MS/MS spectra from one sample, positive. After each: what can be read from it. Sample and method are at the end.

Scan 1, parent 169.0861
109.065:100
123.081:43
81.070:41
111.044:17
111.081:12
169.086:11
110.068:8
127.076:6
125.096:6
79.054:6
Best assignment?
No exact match. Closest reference: 4-hydroxy-3-methylbenzoic acid, Cc1cc(C(=O)O)ccc1O ([M+H]+ 153.0546), shifted by +16.0313 (+CH4). Formula C9H12O3, [M+H]+. The scaffold is a hypothesis. Elutes at 154 s.
Peaks: 169.086 = C9H13O3+ precursor; 127.076 = C7H11O2+ (C2H2O lost); 125.096 = C8H13O+ (CO2 lost); 111.081 = C7H11O+ (C2H2O2 lost); 111.044 = C6H7O2+ (C3H6O lost); 109.065 = C7H9O+ (C2H4O2 lost); 81.070 = C6H9+ (C3H4O3 lost); 79.054 = C6H7+ (C3H6O3 lost)

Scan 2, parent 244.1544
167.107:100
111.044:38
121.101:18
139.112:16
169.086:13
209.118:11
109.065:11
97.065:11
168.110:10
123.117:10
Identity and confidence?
Composition C12H22NO4+; not identified further. Elutes at 155 s.
Peaks: 209.118 = C12H17O3+ (H2O + NH3 lost); 169.086 = C9H13O3+ (C3H9NO lost); 167.107 = C10H15O2+ (C2H7NO2 lost); 139.112 = C9H15O+ (C3H7NO3 lost); 123.117 = C9H15+ (C3H7NO4 lost); 111.044 = C6H7O2+ (C6H15NO2 lost); 109.065 = C7H9O+ (C5H13NO3 lost); 97.065 = C6H9O+ (C6H13NO3 lost)

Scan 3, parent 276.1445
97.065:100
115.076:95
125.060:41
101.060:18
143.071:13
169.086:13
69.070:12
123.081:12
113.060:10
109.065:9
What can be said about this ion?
Ion C12H22NO6+, likely [M+NH4]+ of C12H18O6; structure open. Elutes at 156 s.
Peaks: 169.086 = C9H13O3+ (C3H9NO3 lost); 143.071 = C7H11O3+ (C5H11NO3 lost); 125.060 = C7H9O2+ (C5H13NO4 lost); 115.076 = C6H11O2+ (C6H11NO4 lost); 113.060 = C6H9O2+ (C6H13NO4 lost); 109.065 = C7H9O+ (C5H13NO5 lost); 101.060 = C5H9O2+ (C7H13NO4 lost); 97.065 = C6H9O+ (C6H13NO5 lost); 69.070 = C5H9+

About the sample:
Species: Mus musculus
MS platform: Q Exactive
Preparation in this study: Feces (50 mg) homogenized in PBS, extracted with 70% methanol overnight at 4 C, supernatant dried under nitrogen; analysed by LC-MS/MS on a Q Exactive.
Sample: material: feces; treatment: mono-colonized with Bacteroides dorei
Study: Mono-Colonized GF Reporter Mice
Tags: Germ-free, Mouse
